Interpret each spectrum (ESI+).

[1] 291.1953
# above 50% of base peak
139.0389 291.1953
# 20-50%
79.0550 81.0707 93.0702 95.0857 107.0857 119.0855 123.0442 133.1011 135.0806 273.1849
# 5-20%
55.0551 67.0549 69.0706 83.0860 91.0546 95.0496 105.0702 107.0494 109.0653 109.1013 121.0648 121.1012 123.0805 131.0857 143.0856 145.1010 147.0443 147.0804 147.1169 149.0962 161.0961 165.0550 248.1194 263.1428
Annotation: The ion is C18H27O3+. Estimated probability 1.00. CE 27.5.
Peak formulas, by exact mass: 55.0551 = C4H7+; 67.0549 = C5H7+; 69.0706 = C5H9+; 79.0550 = C6H7+; 81.0707 = C6H9+; 83.0860 = C6H11+; 91.0546 = C7H7+; 93.0702 = C7H9+; 95.0496 = C6H7O+; 95.0857 = C7H11+; 105.0702 = C8H9+; 107.0494 = C7H7O+; 107.0857 = C8H11+; 109.0653 = C7H9O+; 109.1013 = C8H13+; 119.0855 = C9H11+; 121.0648 = C8H9O+; 121.1012 = C9H13+; 123.0442 = C7H7O2+; 123.0805 = C8H11O+; 131.0857 = C10H11+; 133.1011 = C10H13+; 135.0806 = C9H11O+; 139.0389 = C7H7O3+; 143.0856 = C11H11+; 145.1010 = C11H13+; 147.0443 = C9H7O2+; 147.0804 = C10H11O+; 147.1169 = C11H15+; 149.0962 = C10H13O+; 161.0961 = C11H13O+; 165.0550 = C9H9O3+; 273.1849 = C18H25O2+ (loss of H2O); 291.1953 = C18H27O3+ precursor

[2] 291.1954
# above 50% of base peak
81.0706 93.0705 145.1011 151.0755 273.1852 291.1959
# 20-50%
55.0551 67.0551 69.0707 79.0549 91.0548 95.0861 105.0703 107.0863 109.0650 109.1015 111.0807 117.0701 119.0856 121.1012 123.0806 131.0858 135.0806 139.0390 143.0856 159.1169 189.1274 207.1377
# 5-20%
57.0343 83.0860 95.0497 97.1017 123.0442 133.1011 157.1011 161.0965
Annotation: The ion is C18H27O3+. Estimated probability 1.00. CE 27.5.
Peak formulas, by exact mass: 55.0551 = C4H7+; 57.0343 = C3H5O+; 67.0551 = C5H7+; 69.0707 = C5H9+; 79.0549 = C6H7+; 81.0706 = C6H9+; 83.0860 = C6H11+; 91.0548 = C7H7+; 93.0705 = C7H9+; 95.0497 = C6H7O+; 95.0861 = C7H11+; 97.1017 = C7H13+; 105.0703 = C8H9+; 107.0863 = C8H11+; 109.0650 = C7H9O+; 109.1015 = C8H13+; 111.0807 = C7H11O+; 117.0701 = C9H9+; 119.0856 = C9H11+; 121.1012 = C9H13+; 123.0442 = C7H7O2+; 123.0806 = C8H11O+; 131.0858 = C10H11+; 133.1011 = C10H13+; 135.0806 = C9H11O+; 139.0390 = C7H7O3+; 143.0856 = C11H11+; 145.1011 = C11H13+; 151.0755 = C9H11O2+; 157.1011 = C12H13+; 159.1169 = C12H15+; 161.0965 = C11H13O+; 189.1274 = C13H17O+; 207.1377 = C13H19O2+ (loss of C5H8O); 273.1852 = C18H25O2+ (loss of H2O); 291.1959 = C18H27O3+ precursor

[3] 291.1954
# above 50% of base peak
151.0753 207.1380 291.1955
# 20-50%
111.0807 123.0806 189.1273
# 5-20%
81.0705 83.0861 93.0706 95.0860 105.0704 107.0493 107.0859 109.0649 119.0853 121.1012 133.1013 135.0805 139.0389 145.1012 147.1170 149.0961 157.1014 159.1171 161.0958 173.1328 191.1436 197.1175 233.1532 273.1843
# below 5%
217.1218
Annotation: The ion is C18H27O3+. Estimated probability 0.99. CE 27.5.
Peak formulas, by exact mass: 81.0705 = C6H9+; 83.0861 = C6H11+; 93.0706 = C7H9+; 95.0860 = C7H11+; 105.0704 = C8H9+; 107.0493 = C7H7O+; 107.0859 = C8H11+; 109.0649 = C7H9O+; 111.0807 = C7H11O+; 119.0853 = C9H11+; 121.1012 = C9H13+; 123.0806 = C8H11O+; 133.1013 = C10H13+; 135.0805 = C9H11O+; 139.0389 = C7H7O3+; 145.1012 = C11H13+; 147.1170 = C11H15+; 149.0961 = C10H13O+; 151.0753 = C9H11O2+; 157.1014 = C12H13+; 159.1171 = C12H15+; 161.0958 = C11H13O+; 173.1328 = C13H17+; 189.1273 = C13H17O+; 191.1436 = C13H19O+; 197.1175 = C11H17O3+ (loss of C7H10); 207.1380 = C13H19O2+ (loss of C5H8O); 217.1218 = C14H17O2+ (loss of C4H10O); 233.1532 = C15H21O2+ (loss of C3H6O); 273.1843 = C18H25O2+ (loss of H2O); 291.1955 = C18H27O3+ precursor

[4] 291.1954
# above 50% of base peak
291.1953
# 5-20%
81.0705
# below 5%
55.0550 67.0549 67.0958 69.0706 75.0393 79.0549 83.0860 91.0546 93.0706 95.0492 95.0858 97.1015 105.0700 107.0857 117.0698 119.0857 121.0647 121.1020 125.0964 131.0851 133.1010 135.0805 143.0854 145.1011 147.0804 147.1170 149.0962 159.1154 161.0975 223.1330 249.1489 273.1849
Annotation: The ion is C18H27O3+. Estimated probability 1.00. CE 27.5.
Peak formulas, by exact mass: 55.0550 = C4H7+; 67.0549 = C5H7+; 69.0706 = C5H9+; 79.0549 = C6H7+; 81.0705 = C6H9+; 83.0860 = C6H11+; 91.0546 = C7H7+; 93.0706 = C7H9+; 95.0492 = C6H7O+; 95.0858 = C7H11+; 97.1015 = C7H13+; 105.0700 = C8H9+; 107.0857 = C8H11+; 117.0698 = C9H9+; 119.0857 = C9H11+; 121.0647 = C8H9O+; 121.1020 = C9H13+; 125.0964 = C8H13O+; 131.0851 = C10H11+; 133.1010 = C10H13+; 135.0805 = C9H11O+; 143.0854 = C11H11+; 145.1011 = C11H13+; 147.0804 = C10H11O+; 147.1170 = C11H15+; 149.0962 = C10H13O+; 223.1330 = C13H19O3+ (loss of C5H8); 249.1489 = C15H21O3+ (loss of C3H6); 273.1849 = C18H25O2+ (loss of H2O); 291.1953 = C18H27O3+ precursor

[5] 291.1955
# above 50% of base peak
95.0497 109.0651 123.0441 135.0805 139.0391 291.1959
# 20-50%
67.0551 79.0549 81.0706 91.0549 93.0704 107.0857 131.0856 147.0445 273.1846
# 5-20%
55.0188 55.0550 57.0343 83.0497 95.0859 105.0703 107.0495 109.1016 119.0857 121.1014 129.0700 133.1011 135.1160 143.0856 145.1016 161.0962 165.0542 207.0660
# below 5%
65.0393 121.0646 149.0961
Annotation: The ion is C18H27O3+. Estimated probability 1.00. CE 27.5.
Peak formulas, by exact mass: 55.0188 = C3H3O+; 55.0550 = C4H7+; 57.0343 = C3H5O+; 65.0393 = C5H5+; 67.0551 = C5H7+; 79.0549 = C6H7+; 81.0706 = C6H9+; 83.0497 = C5H7O+; 91.0549 = C7H7+; 93.0704 = C7H9+; 95.0497 = C6H7O+; 95.0859 = C7H11+; 105.0703 = C8H9+; 107.0495 = C7H7O+; 107.0857 = C8H11+; 109.0651 = C7H9O+; 109.1016 = C8H13+; 119.0857 = C9H11+; 121.0646 = C8H9O+; 121.1014 = C9H13+; 123.0441 = C7H7O2+; 129.0700 = C10H9+; 131.0856 = C10H11+; 133.1011 = C10H13+; 135.0805 = C9H11O+; 135.1160 = C10H15+; 139.0391 = C7H7O3+; 143.0856 = C11H11+; 145.1016 = C11H13+; 147.0445 = C9H7O2+; 149.0961 = C10H13O+; 161.0962 = C11H13O+; 165.0542 = C9H9O3+; 273.1846 = C18H25O2+ (loss of H2O); 291.1959 = C18H27O3+ precursor

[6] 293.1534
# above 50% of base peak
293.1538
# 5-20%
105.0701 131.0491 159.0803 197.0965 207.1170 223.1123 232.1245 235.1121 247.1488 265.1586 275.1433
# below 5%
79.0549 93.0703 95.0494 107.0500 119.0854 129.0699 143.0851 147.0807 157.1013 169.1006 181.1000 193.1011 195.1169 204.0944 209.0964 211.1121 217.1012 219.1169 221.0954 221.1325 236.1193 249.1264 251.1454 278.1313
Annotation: The ion is C20H21O2+. Estimated probability 0.97. CE 27.5.
Peak formulas, by exact mass: 79.0549 = C6H7+; 93.0703 = C7H9+; 95.0494 = C6H7O+; 105.0701 = C8H9+; 107.0500 = C7H7O+; 119.0854 = C9H11+; 129.0699 = C10H9+; 131.0491 = C9H7O+; 143.0851 = C11H11+; 147.0807 = C10H11O+; 157.1013 = C12H13+; 159.0803 = C11H11O+; 169.1006 = C13H13+; 193.1011 = C15H13+; 195.1169 = C15H15+ (loss of C5H6O2); 197.0965 = C14H13O+ (loss of C6H8O); 204.0944 = C16H12+•; 207.1170 = C16H15+ (loss of C4H6O2); 209.0964 = C15H13O+ (loss of C5H8O); 211.1121 = C15H15O+ (loss of C5H6O); 217.1012 = C17H13+ (loss of C3H8O2); 219.1169 = C17H15+ (loss of C3H6O2); 221.0954 = C16H13O+ (loss of C4H8O); 221.1325 = C17H17+ (loss of C3H4O2); 223.1123 = C16H15O+ (loss of C4H6O); 232.1245 = C18H16+•; 235.1121 = C17H15O+ (loss of C3H6O); 236.1193 = C17H16O+•; 247.1488 = C19H19+ (loss of CH2O2); 265.1586 = C19H21O+ (loss of CO); 275.1433 = C20H19O+ (loss of H2O); 278.1313 = C19H18O2+•; 293.1538 = C20H21O2+ precursor

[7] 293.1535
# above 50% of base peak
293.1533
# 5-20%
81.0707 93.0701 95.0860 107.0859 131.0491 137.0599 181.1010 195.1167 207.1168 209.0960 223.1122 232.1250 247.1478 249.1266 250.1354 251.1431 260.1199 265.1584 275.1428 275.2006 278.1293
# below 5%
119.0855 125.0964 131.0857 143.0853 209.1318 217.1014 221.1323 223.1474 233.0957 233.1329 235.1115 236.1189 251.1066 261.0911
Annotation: The ion is C20H21O2+. Estimated probability 0.99. CE 27.5.
Peak formulas, by exact mass: 81.0707 = C6H9+; 93.0701 = C7H9+; 95.0860 = C7H11+; 107.0859 = C8H11+; 119.0855 = C9H11+; 125.0964 = C8H13O+; 131.0491 = C9H7O+; 131.0857 = C10H11+; 137.0599 = C8H9O2+; 143.0853 = C11H11+; 181.1010 = C14H13+; 195.1167 = C15H15+ (loss of C5H6O2); 207.1168 = C16H15+ (loss of C4H6O2); 209.0960 = C15H13O+ (loss of C5H8O); 209.1318 = C16H17+ (loss of C4H4O2); 217.1014 = C17H13+ (loss of C3H8O2); 221.1323 = C17H17+ (loss of C3H4O2); 223.1122 = C16H15O+ (loss of C4H6O); 223.1474 = C17H19+ (loss of C3H2O2); 232.1250 = C18H16+•; 233.0957 = C17H13O+ (loss of C3H8O); 233.1329 = C18H17+ (loss of C2H4O2); 235.1115 = C17H15O+ (loss of C3H6O); 236.1189 = C17H16O+•; 247.1478 = C19H19+ (loss of CH2O2); 250.1354 = C18H18O+•; 251.1066 = C17H15O2+ (loss of C3H6); 251.1431 = C18H19O+ (loss of C2H2O); 260.1199 = C19H16O+•; 265.1584 = C19H21O+ (loss of CO); 275.1428 = C20H19O+ (loss of H2O); 293.1533 = C20H21O2+ precursor

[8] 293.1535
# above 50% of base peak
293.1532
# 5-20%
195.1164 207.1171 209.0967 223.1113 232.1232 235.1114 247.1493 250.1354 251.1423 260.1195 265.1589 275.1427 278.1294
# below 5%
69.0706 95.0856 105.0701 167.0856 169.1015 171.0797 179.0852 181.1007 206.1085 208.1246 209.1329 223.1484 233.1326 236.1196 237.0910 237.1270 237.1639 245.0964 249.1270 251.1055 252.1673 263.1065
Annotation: The ion is C20H21O2+. Estimated probability 0.99. CE 27.5.
Peak formulas, by exact mass: 69.0706 = C5H9+; 95.0856 = C7H11+; 105.0701 = C8H9+; 167.0856 = C13H11+; 169.1015 = C13H13+; 171.0797 = C12H11O+; 179.0852 = C14H11+; 181.1007 = C14H13+; 195.1164 = C15H15+ (loss of C5H6O2); 206.1085 = C16H14+•; 207.1171 = C16H15+ (loss of C4H6O2); 208.1246 = C16H16+•; 209.0967 = C15H13O+ (loss of C5H8O); 209.1329 = C16H17+ (loss of C4H4O2); 223.1113 = C16H15O+ (loss of C4H6O); 223.1484 = C17H19+ (loss of C3H2O2); 233.1326 = C18H17+ (loss of C2H4O2); 235.1114 = C17H15O+ (loss of C3H6O); 236.1196 = C17H16O+•; 237.0910 = C16H13O2+ (loss of C4H8); 237.1270 = C17H17O+ (loss of C3H4O); 237.1639 = C18H21+ (loss of C2O2); 245.0964 = C18H13O+ (loss of C2H8O); 247.1493 = C19H19+ (loss of CH2O2); 249.1270 = C18H17O+ (loss of C2H4O); 250.1354 = C18H18O+•; 251.1423 = C18H19O+ (loss of C2H2O); 260.1195 = C19H16O+•; 263.1065 = C18H15O2+ (loss of C2H6); 265.1589 = C19H21O+ (loss of CO); 275.1427 = C20H19O+ (loss of H2O); 293.1532 = C20H21O2+ precursor

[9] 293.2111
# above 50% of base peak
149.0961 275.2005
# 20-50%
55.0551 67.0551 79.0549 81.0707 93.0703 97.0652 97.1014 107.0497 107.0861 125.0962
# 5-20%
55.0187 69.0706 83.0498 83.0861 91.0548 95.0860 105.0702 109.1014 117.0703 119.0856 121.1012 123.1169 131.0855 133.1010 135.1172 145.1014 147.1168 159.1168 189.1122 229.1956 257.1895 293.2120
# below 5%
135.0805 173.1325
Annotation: The ion is C18H29O3+. Likely class: Fatty Acyls. Estimated probability 1.00. CE 27.5.
Peak formulas, by exact mass: 55.0187 = C3H3O+; 55.0551 = C4H7+; 67.0551 = C5H7+; 69.0706 = C5H9+; 79.0549 = C6H7+; 81.0707 = C6H9+; 83.0498 = C5H7O+; 83.0861 = C6H11+; 91.0548 = C7H7+; 93.0703 = C7H9+; 95.0860 = C7H11+; 97.0652 = C6H9O+; 97.1014 = C7H13+; 105.0702 = C8H9+; 107.0497 = C7H7O+; 107.0861 = C8H11+; 109.1014 = C8H13+; 117.0703 = C9H9+; 119.0856 = C9H11+; 121.1012 = C9H13+; 123.1169 = C9H15+; 125.0962 = C8H13O+; 131.0855 = C10H11+; 133.1010 = C10H13+; 135.0805 = C9H11O+; 135.1172 = C10H15+; 145.1014 = C11H13+; 147.1168 = C11H15+; 149.0961 = C10H13O+; 159.1168 = C12H15+; 229.1956 = C17H25+ (loss of CH2O2 + H2O); 257.1895 = C18H25O+ (loss of 2 H2O); 275.2005 = C18H27O2+ (loss of H2O); 293.2120 = C18H29O3+ precursor

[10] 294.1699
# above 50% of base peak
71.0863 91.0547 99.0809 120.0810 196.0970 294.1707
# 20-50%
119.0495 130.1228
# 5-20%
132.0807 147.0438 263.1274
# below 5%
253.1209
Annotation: The ion is C16H24NO4+. Estimated probability 1.00. CE 27.5.
Peak formulas, by exact mass: 71.0863 = C5H11+; 91.0547 = C7H7+; 99.0809 = C6H11O+; 119.0495 = C8H7O+; 120.0810 = C8H10N+; 130.1228 = C7H16NO+; 132.0807 = C9H10N+; 147.0438 = C9H7O2+; 196.0970 = C10H14NO3+ (loss of C6H10O); 263.1274 = C15H19O4+ (loss of CH5N); 294.1707 = C16H24NO4+ precursor

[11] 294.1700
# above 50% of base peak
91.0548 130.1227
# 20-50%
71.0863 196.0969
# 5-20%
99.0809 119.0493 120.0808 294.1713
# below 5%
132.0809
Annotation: The ion is C16H24NO4+. Estimated probability 1.00. CE 27.5.
Peak formulas, by exact mass: 71.0863 = C5H11+; 91.0548 = C7H7+; 99.0809 = C6H11O+; 119.0493 = C8H7O+; 120.0808 = C8H10N+; 130.1227 = C7H16NO+; 132.0809 = C9H10N+; 196.0969 = C10H14NO3+ (loss of C6H10O); 294.1713 = C16H24NO4+ precursor

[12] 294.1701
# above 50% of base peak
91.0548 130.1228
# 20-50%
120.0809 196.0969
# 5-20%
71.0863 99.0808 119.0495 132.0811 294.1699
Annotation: The ion is C16H24NO4+. Estimated probability 1.00. CE 27.5.
Peak formulas, by exact mass: 71.0863 = C5H11+; 91.0548 = C7H7+; 99.0808 = C6H11O+; 119.0495 = C8H7O+; 120.0809 = C8H10N+; 130.1228 = C7H16NO+; 132.0811 = C9H10N+; 196.0969 = C10H14NO3+ (loss of C6H10O); 294.1699 = C16H24NO4+ precursor

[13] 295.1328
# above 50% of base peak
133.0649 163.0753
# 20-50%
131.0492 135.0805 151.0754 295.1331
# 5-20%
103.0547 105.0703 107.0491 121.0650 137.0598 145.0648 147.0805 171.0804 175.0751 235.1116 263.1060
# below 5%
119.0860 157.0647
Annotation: The ion is C19H19O3+. Estimated probability 0.99. CE 27.5.
Peak formulas, by exact mass: 103.0547 = C8H7+; 105.0703 = C8H9+; 107.0491 = C7H7O+; 121.0650 = C8H9O+; 131.0492 = C9H7O+; 133.0649 = C9H9O+; 135.0805 = C9H11O+; 137.0598 = C8H9O2+; 145.0648 = C10H9O+; 147.0805 = C10H11O+; 151.0754 = C9H11O2+; 157.0647 = C11H9O+; 163.0753 = C10H11O2+; 171.0804 = C12H11O+; 175.0751 = C11H11O2+; 235.1116 = C17H15O+ (loss of C2H4O2); 263.1060 = C18H15O2+ (loss of CH4O); 295.1331 = C19H19O3+ precursor

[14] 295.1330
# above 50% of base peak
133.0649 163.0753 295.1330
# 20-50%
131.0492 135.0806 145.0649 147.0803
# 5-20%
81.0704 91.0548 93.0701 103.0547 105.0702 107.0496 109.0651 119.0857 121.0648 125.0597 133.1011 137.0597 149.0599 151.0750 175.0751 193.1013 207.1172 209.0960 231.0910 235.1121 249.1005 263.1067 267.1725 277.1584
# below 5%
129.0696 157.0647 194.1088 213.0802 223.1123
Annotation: The ion is C19H19O3+. Estimated probability 0.99. CE 27.5.
Peak formulas, by exact mass: 81.0704 = C6H9+; 91.0548 = C7H7+; 93.0701 = C7H9+; 103.0547 = C8H7+; 105.0702 = C8H9+; 107.0496 = C7H7O+; 109.0651 = C7H9O+; 119.0857 = C9H11+; 121.0648 = C8H9O+; 125.0597 = C7H9O2+; 129.0696 = C10H9+; 131.0492 = C9H7O+; 133.0649 = C9H9O+; 133.1011 = C10H13+; 135.0806 = C9H11O+; 137.0597 = C8H9O2+; 145.0649 = C10H9O+; 147.0803 = C10H11O+; 149.0599 = C9H9O2+; 151.0750 = C9H11O2+; 157.0647 = C11H9O+; 163.0753 = C10H11O2+; 175.0751 = C11H11O2+; 193.1013 = C15H13+; 207.1172 = C16H15+ (loss of C3H4O3); 209.0960 = C15H13O+ (loss of C4H6O2); 223.1123 = C16H15O+ (loss of C3H4O2); 235.1121 = C17H15O+ (loss of C2H4O2); 263.1067 = C18H15O2+ (loss of CH4O); 295.1330 = C19H19O3+ precursor

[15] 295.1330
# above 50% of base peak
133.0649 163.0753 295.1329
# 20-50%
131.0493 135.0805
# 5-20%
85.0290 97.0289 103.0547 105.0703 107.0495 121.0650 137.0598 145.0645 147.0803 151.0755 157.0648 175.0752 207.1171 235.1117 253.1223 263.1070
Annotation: The ion is C19H19O3+. Estimated probability 0.99. CE 27.5.
Peak formulas, by exact mass: 85.0290 = C4H5O2+; 97.0289 = C5H5O2+; 103.0547 = C8H7+; 105.0703 = C8H9+; 107.0495 = C7H7O+; 121.0650 = C8H9O+; 131.0493 = C9H7O+; 133.0649 = C9H9O+; 135.0805 = C9H11O+; 137.0598 = C8H9O2+; 145.0645 = C10H9O+; 147.0803 = C10H11O+; 151.0755 = C9H11O2+; 157.0648 = C11H9O+; 163.0753 = C10H11O2+; 175.0752 = C11H11O2+; 207.1171 = C16H15+ (loss of C3H4O3); 235.1117 = C17H15O+ (loss of C2H4O2); 253.1223 = C17H17O2+ (loss of C2H2O); 263.1070 = C18H15O2+ (loss of CH4O); 295.1329 = C19H19O3+ precursor

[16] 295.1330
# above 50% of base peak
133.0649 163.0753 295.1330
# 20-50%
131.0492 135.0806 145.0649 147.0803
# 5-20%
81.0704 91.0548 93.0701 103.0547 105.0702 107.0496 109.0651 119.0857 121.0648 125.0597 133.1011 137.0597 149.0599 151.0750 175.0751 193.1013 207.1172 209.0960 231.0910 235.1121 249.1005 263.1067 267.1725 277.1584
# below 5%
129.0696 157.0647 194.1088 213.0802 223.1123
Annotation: The ion is C19H19O3+. Estimated probability 0.99. CE 27.5.
Peak formulas, by exact mass: 81.0704 = C6H9+; 91.0548 = C7H7+; 93.0701 = C7H9+; 103.0547 = C8H7+; 105.0702 = C8H9+; 107.0496 = C7H7O+; 109.0651 = C7H9O+; 119.0857 = C9H11+; 121.0648 = C8H9O+; 125.0597 = C7H9O2+; 129.0696 = C10H9+; 131.0492 = C9H7O+; 133.0649 = C9H9O+; 133.1011 = C10H13+; 135.0806 = C9H11O+; 137.0597 = C8H9O2+; 145.0649 = C10H9O+; 147.0803 = C10H11O+; 149.0599 = C9H9O2+; 151.0750 = C9H11O2+; 157.0647 = C11H9O+; 163.0753 = C10H11O2+; 175.0751 = C11H11O2+; 193.1013 = C15H13+; 207.1172 = C16H15+ (loss of C3H4O3); 209.0960 = C15H13O+ (loss of C4H6O2); 223.1123 = C16H15O+ (loss of C3H4O2); 235.1121 = C17H15O+ (loss of C2H4O2); 263.1067 = C18H15O2+ (loss of CH4O); 295.1330 = C19H19O3+ precursor

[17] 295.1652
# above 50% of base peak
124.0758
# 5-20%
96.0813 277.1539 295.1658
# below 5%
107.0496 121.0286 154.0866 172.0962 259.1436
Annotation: The ion is C15H23N2O4+. Estimated probability 1.00. CE 27.5.
Peak formulas, by exact mass: 96.0813 = C6H10N+; 107.0496 = C7H7O+; 121.0286 = C7H5O2+; 124.0758 = C7H10NO+; 277.1539 = C15H21N2O3+ (loss of H2O); 295.1658 = C15H23N2O4+ precursor

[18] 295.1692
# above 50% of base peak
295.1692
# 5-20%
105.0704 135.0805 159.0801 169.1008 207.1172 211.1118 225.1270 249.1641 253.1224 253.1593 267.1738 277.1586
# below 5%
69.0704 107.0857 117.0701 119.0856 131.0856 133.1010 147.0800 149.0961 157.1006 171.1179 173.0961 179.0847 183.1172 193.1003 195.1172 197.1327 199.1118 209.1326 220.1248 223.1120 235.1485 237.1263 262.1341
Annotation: The ion is C20H23O2+. Estimated probability 0.99. CE 27.5.
Peak formulas, by exact mass: 69.0704 = C5H9+; 105.0704 = C8H9+; 107.0857 = C8H11+; 117.0701 = C9H9+; 119.0856 = C9H11+; 131.0856 = C10H11+; 133.1010 = C10H13+; 135.0805 = C9H11O+; 147.0800 = C10H11O+; 149.0961 = C10H13O+; 157.1006 = C12H13+; 159.0801 = C11H11O+; 169.1008 = C13H13+; 171.1179 = C13H15+; 173.0961 = C12H13O+; 179.0847 = C14H11+; 183.1172 = C14H15+; 195.1172 = C15H15+; 197.1327 = C15H17+ (loss of C5H6O2); 199.1118 = C14H15O+ (loss of C6H8O); 207.1172 = C16H15+ (loss of C4H8O2); 209.1326 = C16H17+ (loss of C4H6O2); 211.1118 = C15H15O+ (loss of C5H8O); 220.1248 = C17H16+•; 223.1120 = C16H15O+ (loss of C4H8O); 225.1270 = C16H17O+ (loss of C4H6O); 235.1485 = C18H19+ (loss of C2H4O2); 249.1641 = C19H21+ (loss of CH2O2); 253.1224 = C17H17O2+ (loss of C3H6); 253.1593 = C18H21O+ (loss of C2H2O); 267.1738 = C19H23O+ (loss of CO); 277.1586 = C20H21O+ (loss of H2O); 295.1692 = C20H23O2+ precursor

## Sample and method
Species named by the depositors: Taxus wallichiana var. chinensis
Acquired on: Q Exactive
Project: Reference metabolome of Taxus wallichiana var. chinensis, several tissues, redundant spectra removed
